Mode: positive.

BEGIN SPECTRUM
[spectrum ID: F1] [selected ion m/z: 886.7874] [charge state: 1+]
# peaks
589.5195/1.000 [C38H69O4+]
599.5008/0.567 [C39H67O4+]
587.5018/0.338 [C38H67O4+]
559.4690/0.262
869.7568/0.211 [C56H101O6+ loss of NH3]
627.5372/0.186 [C41H71O4+]
886.7903/0.179 [precursor]
591.5399/0.139
601.5183/0.131 [C39H69O4+]
561.4900/0.085 [C36H65O4+]
END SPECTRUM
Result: triacylglycerol; TG 53:4; C56H100O6; [M+NH4]+. RT = 10.4 min

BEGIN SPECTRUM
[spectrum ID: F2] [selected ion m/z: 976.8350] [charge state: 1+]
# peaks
959.8051/1.000 [C63H107O6+ loss of NH3]
625.5179/0.888 [C41H69O4+]
651.5295/0.821
69.0446/0.688
681.5770/0.544
976.8289/0.448 [precursor]
653.5444/0.381
597.4863/0.350 [C39H65O4+]
45.0479/0.310
123.1177/0.256 [C9H15+]
END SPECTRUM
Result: triacylglycerol; TG 60:8; C63H106O6; [M+NH4]+. Sum composition; the individual chains are not resolved. RT = 10.4 min

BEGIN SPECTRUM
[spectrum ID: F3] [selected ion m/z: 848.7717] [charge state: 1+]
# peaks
575.5042/1.000 [C37H67O4+]
549.4859/0.461 [C35H65O4+]
577.5180/0.317 [C37H69O4+]
551.5008/0.231 [C35H67O4+]
603.5359/0.151 [C39H71O4+]
550.4965/0.056
263.2380/0.048 [C18H31O+]
576.5131/0.046
848.7756/0.042 [precursor]
END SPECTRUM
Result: triacylglycerol; TG 50:2; C53H98O6; [M+NH4]+. RT = 10.5 min

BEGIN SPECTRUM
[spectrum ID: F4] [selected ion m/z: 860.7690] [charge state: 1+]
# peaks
587.4980/1.000
565.5206/0.822 [C36H69O4+]
603.5316/0.770 [C39H71O4+]
573.4930/0.725
261.2194/0.247
860.7590/0.237
561.4892/0.205 [C36H65O4+]
563.5002/0.160
601.5245/0.148
559.4824/0.139
END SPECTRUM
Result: Lipid: TG 51:3 (C54H98O6, [M+NH4]+). RT = 10.5 min

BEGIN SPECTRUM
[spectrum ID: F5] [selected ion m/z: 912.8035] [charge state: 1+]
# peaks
597.4866/1.000 [C39H65O4+]
617.5504/0.743 [C40H73O4+]
615.5316/0.625 [C40H71O4+]
895.7781/0.374 [C58H103O6+ loss of NH3]
261.2229/0.274 [C18H29O+]
912.7968/0.255 [precursor]
205.1946/0.130 [C15H25+]
163.1452/0.112
585.4804/0.092
218.8236/0.091
END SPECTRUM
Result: triacylglycerol; TG 55:5; C58H102O6; [M+NH4]+. Only the total of carbons and double bonds is known. RT = 10.6 min

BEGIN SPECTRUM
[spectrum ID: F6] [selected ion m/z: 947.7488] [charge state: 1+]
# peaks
947.7476/1.000 [precursor]
879.7490/0.226 [C57H99O6+ loss of C2H5K]
652.2422/0.032
823.1340/0.028
67.0977/0.026
313.7914/0.024
624.3522/0.023
883.7005/0.023 [C57H96KO4+ loss of C2H8O2]
652.5922/0.023
509.6572/0.022
END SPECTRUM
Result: Tentative composition C59H104KO6+. RT = 10.6 min

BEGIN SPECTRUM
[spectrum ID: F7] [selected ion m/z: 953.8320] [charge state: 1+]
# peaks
45.0458/1.000
627.5374/0.340 [C41H71O4+]
628.5417/0.281
936.8131/0.140
656.5734/0.130
655.5700/0.101 [C43H75O4+]
187.1465/0.077
793.1263/0.077
626.5181/0.068 [C40H68NO4+]
59.0597/0.068 [C2H7N2+]
END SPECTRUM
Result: Composition C60H109N2O6+; not identified further. This ion alone may not settle the call. (p = 0.94). RT = 10.7 min

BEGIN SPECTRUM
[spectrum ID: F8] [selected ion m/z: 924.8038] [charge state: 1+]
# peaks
629.5480/1.000 [C41H73O4+]
627.5405/0.638
597.4848/0.515 [C39H65O4+]
599.4998/0.296
907.7898/0.158
109.1011/0.136 [C8H13+]
261.2210/0.132 [C18H29O+]
629.6798/0.113
91.0497/0.097
595.4966/0.093
END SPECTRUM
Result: Composition C59H106NO6+; not identified further. (p = 0.97). RT = 10.7 min

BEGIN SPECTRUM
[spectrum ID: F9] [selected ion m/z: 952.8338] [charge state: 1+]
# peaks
597.4857/1.000 [C39H65O4+]
657.5834/0.867 [C43H77O4+]
655.5690/0.609 [C43H75O4+]
935.8087/0.524 [C61H107O6+ loss of NH3]
952.8344/0.421 [precursor]
625.5150/0.381
627.5344/0.287 [C41H71O4+]
261.2177/0.257
658.5777/0.083 [C42H76NO4+]
629.5508/0.065 [C41H73O4+]
END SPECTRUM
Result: [M+NH4]+ of TG 58:6, C61H106O6 (rule-based lipid annotation). Sum composition; the individual chains are not resolved. RT = 10.8 min

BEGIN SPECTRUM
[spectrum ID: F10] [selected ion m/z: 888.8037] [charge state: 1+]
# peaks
591.5378/1.000 [C38H71O4+]
589.5178/0.780 [C38H69O4+]
561.4861/0.765 [C36H65O4+]
629.5554/0.608 [C41H73O4+]
601.5172/0.396 [C39H69O4+]
575.4973/0.264
615.5354/0.203 [C40H71O4+]
603.5316/0.127 [C39H71O4+]
888.8015/0.103 [precursor]
263.2347/0.081
END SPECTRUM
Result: triacylglycerol; TG 53:3; C56H102O6; [M+NH4]+. Only the total of carbons and double bonds is known. RT = 10.8 min

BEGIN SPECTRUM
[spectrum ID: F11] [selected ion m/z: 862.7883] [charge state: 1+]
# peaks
589.5220/1.000 [C38H69O4+]
575.5071/0.935 [C37H67O4+]
565.5170/0.661 [C36H69O4+]
561.4866/0.334 [C36H65O4+]
603.5347/0.270 [C39H71O4+]
563.5028/0.230 [C36H67O4+]
141.1199/0.104
263.2411/0.089
577.5187/0.081 [C37H69O4+]
275.2134/0.071
END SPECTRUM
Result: [M+NH4]+ of TG 51:2, C54H100O6 (rule-based lipid annotation). RT = 10.8 min

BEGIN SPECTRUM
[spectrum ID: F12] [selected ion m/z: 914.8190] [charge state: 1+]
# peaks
617.5540/1.000 [C40H73O4+]
587.5067/0.814 [C38H67O4+]
601.5193/0.556 [C39H69O4+]
629.5554/0.513
615.5400/0.458
914.8207/0.251 [precursor]
589.5298/0.224
897.7878/0.204 [C58H105O6+ loss of NH3]
263.2387/0.110 [C18H31O+]
627.5444/0.106
END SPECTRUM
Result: Composition C58H108NO6+; not identified further. Likely class: Glycerolipids. (p = 0.99). RT = 10.8 min

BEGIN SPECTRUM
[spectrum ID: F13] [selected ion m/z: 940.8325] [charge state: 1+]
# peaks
643.5652/1.000 [C42H75O4+]
599.5017/0.664 [C39H67O4+]
923.8110/0.577 [C60H107O6+ loss of NH3]
613.5217/0.453 [C40H69O4+]
940.8428/0.406 [precursor]
627.5370/0.405 [C41H71O4+]
629.5461/0.357
645.5804/0.251 [C42H77O4+]
641.5526/0.240 [C42H73O4+]
261.2208/0.224 [C18H29O+]
END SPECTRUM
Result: Level 3: TG 57:5 | C60H106O6 | [M+NH4]+. Only the total of carbons and double bonds is known. RT = 10.9 min

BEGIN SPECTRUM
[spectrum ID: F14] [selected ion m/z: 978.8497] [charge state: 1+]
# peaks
683.5945/1.000 [C45H79O4+]
595.4689/0.377
978.8394/0.236 [precursor]
961.8151/0.214
261.2195/0.134
596.4606/0.125
943.8254/0.121
623.5034/0.098 [C41H67O4+]
655.5661/0.088 [C43H75O4+]
69.0428/0.083
END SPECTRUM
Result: Composition C63H112NO6+; not identified further. Likely class: Glycerolipids. (p = 0.98). RT = 10.9 min

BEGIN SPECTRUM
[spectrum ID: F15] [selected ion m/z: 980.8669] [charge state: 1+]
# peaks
625.5159/1.000 [C41H69O4+]
655.5662/0.800 [C43H75O4+]
683.5964/0.626 [C45H79O4+]
980.8558/0.621 [precursor]
963.8478/0.546
685.6128/0.519 [C45H81O4+]
629.5549/0.470 [C41H73O4+]
627.5333/0.382 [C41H71O4+]
653.5528/0.375 [C43H73O4+]
69.0449/0.226
END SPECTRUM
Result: [M+NH4]+ of TG 60:6, C63H110O6 (rule-based lipid annotation). RT = 11.1 min

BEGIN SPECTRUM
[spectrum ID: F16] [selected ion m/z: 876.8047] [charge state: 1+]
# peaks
603.5343/1.000 [C39H71O4+]
575.5031/0.958 [C37H67O4+]
579.5331/0.792 [C37H71O4+]
577.5266/0.202
876.8112/0.065 [precursor]
576.5059/0.064
263.2334/0.044
END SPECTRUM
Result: [M+NH4]+ of TG 52:2, C55H102O6 (rule-based lipid annotation). Sum composition; the individual chains are not resolved. RT = 11.1 min

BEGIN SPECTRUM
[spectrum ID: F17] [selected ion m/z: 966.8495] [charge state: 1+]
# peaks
671.5958/1.000 [C44H79O4+]
595.4680/0.551
671.6552/0.317 [C42H87O5+]
261.2104/0.269 [C17H27NO+•]
908.7761/0.265 [C58H102NO6+ loss of C4H10]
949.8197/0.215 [C62H109O6+ loss of NH3]
59.0613/0.191
412.2958/0.172 [C27H40O3+•]
669.5901/0.170
931.8098/0.165 [C62H107O5+ loss of H2O + NH3]
END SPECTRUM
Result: Composition C62H112NO6+; not identified further. (p = 0.98). RT = 11.1 min

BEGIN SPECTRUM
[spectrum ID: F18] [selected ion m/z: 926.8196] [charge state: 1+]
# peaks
629.5488/1.000 [C41H73O4+]
599.4938/0.882 [C38H65NO4+•]
631.5645/0.845 [C41H75O4+]
627.5500/0.416
909.7924/0.398 [C59H105O6+ loss of NH3]
926.8156/0.287 [precursor]
261.2209/0.286 [C18H29O+]
601.5068/0.217 [C38H67NO4+•]
598.4839/0.189 [C38H64NO4+]
630.5563/0.188 [C41H74O4+•]
END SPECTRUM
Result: Composition C59H108NO6+; not identified further. Likely class: Glycerolipids. (p = 0.98). RT = 11.1 min

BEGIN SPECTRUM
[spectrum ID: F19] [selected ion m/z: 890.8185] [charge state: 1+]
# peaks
591.5367/1.000 [C38H71O4+]
631.5720/0.328
603.5278/0.324
563.5040/0.296 [C36H67O4+]
617.5511/0.178 [C40H73O4+]
890.8120/0.139 [precursor]
605.5535/0.130 [C39H73O4+]
577.5172/0.094 [C37H69O4+]
604.5444/0.072
592.5322/0.067 [C37H70NO4+]
END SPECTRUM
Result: Composition C56H108NO6+; not identified further. (p = 0.99). RT = 11.2 min

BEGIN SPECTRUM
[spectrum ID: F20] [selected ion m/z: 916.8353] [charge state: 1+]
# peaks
589.5191/1.000 [C38H69O4+]
629.5521/0.856 [C41H73O4+]
619.5663/0.619 [C40H75O4+]
617.5490/0.451 [C40H73O4+]
916.8360/0.262 [precursor]
603.5340/0.220 [C39H71O4+]
631.5637/0.219 [C41H75O4+]
643.5634/0.210 [C42H75O4+]
263.2394/0.165
561.4882/0.097 [C36H65O4+]
END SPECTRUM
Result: Level 3: TG 55:3 | C58H106O6 | [M+NH4]+. Sum composition; the individual chains are not resolved. RT = 11.2 min

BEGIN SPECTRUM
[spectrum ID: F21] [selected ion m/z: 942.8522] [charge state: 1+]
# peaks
615.5334/1.000 [C40H71O4+]
645.5840/0.730 [C42H77O4+]
629.5508/0.683 [C41H73O4+]
601.5201/0.348 [C39H69O4+]
942.8520/0.287 [precursor]
925.8249/0.259 [C60H109O6+ loss of NH3]
643.5664/0.250 [C42H75O4+]
59.0598/0.247
587.4920/0.161 [C37H65NO4+•]
617.5450/0.114
END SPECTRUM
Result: triacylglycerol; TG 57:4; C60H108O6; [M+NH4]+. RT = 11.2 min

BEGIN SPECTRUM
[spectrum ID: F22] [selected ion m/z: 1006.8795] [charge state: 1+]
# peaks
711.6256/1.000 [C47H83O4+]
1006.8827/0.639 [precursor]
595.4722/0.584 [C39H63O4+]
989.8436/0.479
623.4943/0.226 [C40H65NO4+•]
683.6075/0.219
161.1333/0.131 [C12H17+]
377.3781/0.110 [C26H49O+]
205.1911/0.097
990.8425/0.083
END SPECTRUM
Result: Composition C65H116NO6+; not identified further. Likely class: Glycerolipids. (p = 0.94). RT = 11.2 min

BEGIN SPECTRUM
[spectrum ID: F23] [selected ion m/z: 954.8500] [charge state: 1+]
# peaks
627.5351/1.000 [C41H71O4+]
657.5839/0.764 [C43H77O4+]
659.6012/0.561 [C43H79O4+]
937.8229/0.389 [C61H109O6+ loss of NH3]
629.5514/0.365 [C41H73O4+]
597.4963/0.318
954.8484/0.267 [precursor]
599.4962/0.165
625.5231/0.124 [C41H69O4+]
121.0963/0.121
END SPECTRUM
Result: Composition C61H112NO6+; not identified further. Likely class: Glycerolipids. (p = 0.99). RT = 11.3 min

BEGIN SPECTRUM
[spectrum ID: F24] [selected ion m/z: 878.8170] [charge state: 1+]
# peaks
605.5506/1.000 [C39H73O4+]
577.5184/0.936 [C37H69O4+]
579.5336/0.445 [C37H71O4+]
878.8112/0.071 [precursor]
580.5192/0.063
606.5437/0.052 [C38H72NO4+]
551.5093/0.040
END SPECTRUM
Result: Level 3: TG 52:1 | C55H104O6 | [M+NH4]+. Only the total of carbons and double bonds is known. RT = 11.3 min

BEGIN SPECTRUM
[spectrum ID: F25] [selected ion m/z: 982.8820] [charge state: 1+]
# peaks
627.5305/1.000
685.6166/0.918 [C45H81O4+]
657.5786/0.812 [C43H77O4+]
982.8717/0.646 [precursor]
965.8542/0.514 [C63H113O6+ loss of NH3]
655.5635/0.453 [C43H75O4+]
599.5013/0.345 [C39H67O4+]
629.5522/0.300 [C41H73O4+]
687.6163/0.172 [C44H81NO4+•]
686.6079/0.136 [C44H80NO4+]
END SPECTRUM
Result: Level 3: TG 60:5 | C63H112O6 | [M+NH4]+. Only the total of carbons and double bonds is known. RT = 11.4 min

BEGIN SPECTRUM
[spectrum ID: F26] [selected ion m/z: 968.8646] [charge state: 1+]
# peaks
671.5983/1.000 [C44H79O4+]
597.4910/0.848 [C39H65O4+]
673.6116/0.673 [C44H81O4+]
261.2238/0.503
968.8662/0.492 [precursor]
951.8267/0.394
672.6027/0.285
465.7689/0.142
599.4933/0.116
671.7349/0.112
END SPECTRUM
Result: Composition C62H114NO6+; not identified further. Likely class: Glycerolipids. (p = 0.99). RT = 11.4 min

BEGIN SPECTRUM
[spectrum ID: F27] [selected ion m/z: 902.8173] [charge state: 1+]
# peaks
605.5489/1.000 [C39H73O4+]
575.5106/0.744
603.5272/0.614
629.5421/0.548 [C40H71NO4+•]
607.5676/0.264 [C39H75O4+]
631.5860/0.261 [C38H79O6+]
601.5137/0.194
573.4865/0.181 [C37H65O4+]
69.0681/0.162
600.4973/0.152
END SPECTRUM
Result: Composition C57H108NO6+; not identified further. (p = 0.99). RT = 11.4 min

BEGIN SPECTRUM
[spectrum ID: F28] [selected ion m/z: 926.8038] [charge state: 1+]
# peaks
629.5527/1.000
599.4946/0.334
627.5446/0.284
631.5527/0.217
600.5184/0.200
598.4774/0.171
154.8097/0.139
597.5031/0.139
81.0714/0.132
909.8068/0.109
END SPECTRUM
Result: No annotation. RT = 11.4 min

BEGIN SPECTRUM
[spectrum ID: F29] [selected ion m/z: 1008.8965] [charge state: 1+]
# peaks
1008.8940/1.000 [precursor]
713.6458/0.936 [C47H85O4+]
597.4958/0.651
991.8724/0.648 [C65H115O6+ loss of NH3]
711.6304/0.476 [C47H83O4+]
625.5245/0.455
683.5922/0.360
261.2223/0.284 [C18H29O+]
69.0437/0.276
317.2357/0.111 [C20H31NO2+•]
END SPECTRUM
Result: Composition C65H118NO6+; not identified further. (p = 0.97). RT = 11.5 min

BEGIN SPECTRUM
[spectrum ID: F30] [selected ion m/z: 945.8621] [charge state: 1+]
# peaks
59.0613/1.000 [C2H7N2+]
645.5787/0.291
618.5468/0.257 [C39H72NO4+]
631.5619/0.206 [C36H75N2O6+]
646.5869/0.191
617.5410/0.174 [C39H71NO4+•]
604.5319/0.109 [C38H70NO4+]
632.5654/0.099
60.0581/0.084
945.8635/0.073 [precursor]
END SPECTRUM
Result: Composition C59H113N2O6+; not identified further. This ion alone may not settle the call. (p = 0.96). RT = 11.5 min

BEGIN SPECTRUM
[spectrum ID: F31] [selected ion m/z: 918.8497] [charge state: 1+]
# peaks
619.5629/1.000 [C40H75O4+]
591.5347/0.981 [C38H71O4+]
631.5656/0.512 [C41H75O4+]
603.5378/0.184 [C39H71O4+]
645.5761/0.171
620.5617/0.109 [C39H74NO4+]
617.5515/0.074 [C40H73O4+]
901.8165/0.069
633.5865/0.067 [C41H77O4+]
632.5766/0.067
END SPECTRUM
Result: triacylglycerol; TG 55:2; C58H108O6; [M+NH4]+. RT = 11.5 min

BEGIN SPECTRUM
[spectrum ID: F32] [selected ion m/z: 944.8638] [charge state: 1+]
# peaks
617.5476/1.000 [C40H73O4+]
645.5800/0.763 [C42H77O4+]
647.5961/0.690 [C42H79O4+]
575.5016/0.571 [C37H67O4+]
629.5561/0.500
631.5692/0.499 [C41H75O4+]
603.5377/0.497 [C39H71O4+]
671.5972/0.432 [C44H79O4+]
944.8605/0.423 [precursor]
589.5198/0.293 [C38H69O4+]
END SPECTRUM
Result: Composition C60H114NO6+; not identified further. (p = 0.99). RT = 11.5 min

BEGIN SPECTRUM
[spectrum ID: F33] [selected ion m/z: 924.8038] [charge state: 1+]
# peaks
924.8093/1.000 [precursor]
629.5535/0.217 [C41H73O4+]
627.5334/0.171 [C41H71O4+]
597.5018/0.161
261.2107/0.103 [C17H27NO+•]
907.7828/0.096
263.2350/0.086
596.4769/0.074 [C39H64O4+•]
628.5240/0.067
630.5713/0.055 [C37H76NO6+]
END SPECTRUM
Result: Composition C59H106NO6+; not identified further. (p = 0.98). RT = 11.6 min

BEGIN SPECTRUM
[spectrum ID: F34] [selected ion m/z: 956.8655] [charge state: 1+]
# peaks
629.5515/1.000 [C41H73O4+]
956.8644/0.593 [precursor]
659.5939/0.493 [C43H79O4+]
599.5051/0.414 [C39H67O4+]
661.6188/0.333
627.5328/0.314 [C41H71O4+]
631.5601/0.280
657.5836/0.243 [C43H77O4+]
939.8338/0.199 [C61H111O6+ loss of NH3]
261.2162/0.172
END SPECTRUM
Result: [M+NH4]+ of TG 58:4, C61H110O6 (rule-based lipid annotation). RT = 11.6 min

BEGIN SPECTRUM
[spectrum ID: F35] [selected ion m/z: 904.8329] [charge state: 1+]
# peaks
605.5463/1.000
631.5708/0.846 [C41H75O4+]
603.5342/0.610 [C39H71O4+]
575.5032/0.427 [C37H67O4+]
607.5755/0.259
577.5205/0.235 [C37H69O4+]
576.4977/0.096 [C36H66NO4+]
630.5562/0.090
606.5433/0.078 [C38H72NO4+]
869.7825/0.076
END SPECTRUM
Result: Lipid: TG 54:2 (C57H106O6, [M+NH4]+). Sum composition; the individual chains are not resolved. RT = 11.6 min

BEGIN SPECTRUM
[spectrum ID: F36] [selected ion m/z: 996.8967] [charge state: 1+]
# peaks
699.6188/1.000 [C45H81NO4+•]
599.5030/0.753 [C39H67O4+]
996.8865/0.456 [precursor]
701.6409/0.442 [C46H85O4+]
669.5808/0.248 [C44H77O4+]
979.8717/0.213 [C64H115O6+ loss of NH3]
697.6094/0.166 [C46H81O4+]
627.5337/0.133 [C41H71O4+]
599.5827/0.125
45.0451/0.105
END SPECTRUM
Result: Composition C64H118NO6+; not identified further. Likely class: Glycerolipids. (p = 0.94). RT = 11.6 min

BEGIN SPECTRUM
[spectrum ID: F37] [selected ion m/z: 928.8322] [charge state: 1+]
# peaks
631.5674/1.000 [C41H75O4+]
629.5468/0.993
601.5193/0.725 [C39H69O4+]
599.4979/0.358
630.5529/0.343
911.7990/0.311
928.8237/0.291 [precursor]
603.5339/0.197 [C39H71O4+]
627.5342/0.183 [C41H71O4+]
632.5820/0.165 [C37H78NO6+]
END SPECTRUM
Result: Composition C59H110NO6+; not identified further. Likely class: Glycerolipids. (p = 0.98). RT = 11.6 min

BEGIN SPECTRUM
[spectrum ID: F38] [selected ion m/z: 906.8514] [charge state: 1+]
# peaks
633.5784/1.000 [C41H77O4+]
607.5666/0.799 [C39H75O4+]
577.5195/0.747 [C37H69O4+]
605.5509/0.692 [C39H73O4+]
906.8541/0.093 [precursor]
578.5164/0.070 [C36H68NO4+]
95.0824/0.059
606.5468/0.042 [C38H72NO4+]
END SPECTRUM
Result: [M+NH4]+ of TG 54:1, C57H108O6 (rule-based lipid annotation). Only the total of carbons and double bonds is known. RT = 11.7 min

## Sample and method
Organism or sample type: Arabidopsis thaliana
Study design: Arabidopsis lines carrying introduced genes (lines 111 and 133) are compared with wild-type control plants by untargeted metabolomics and lipidomics.
Genotype: transgenic line 111 (introduced gene)
Method: Q-TOF positive MS/MS
Title: Metabolomics Workbench ST000320 - GNPS - Single treatment gene impact on Arabidopsis metabolites
Keywords: Metabolomics Workbench, ST000320, Metabolomics
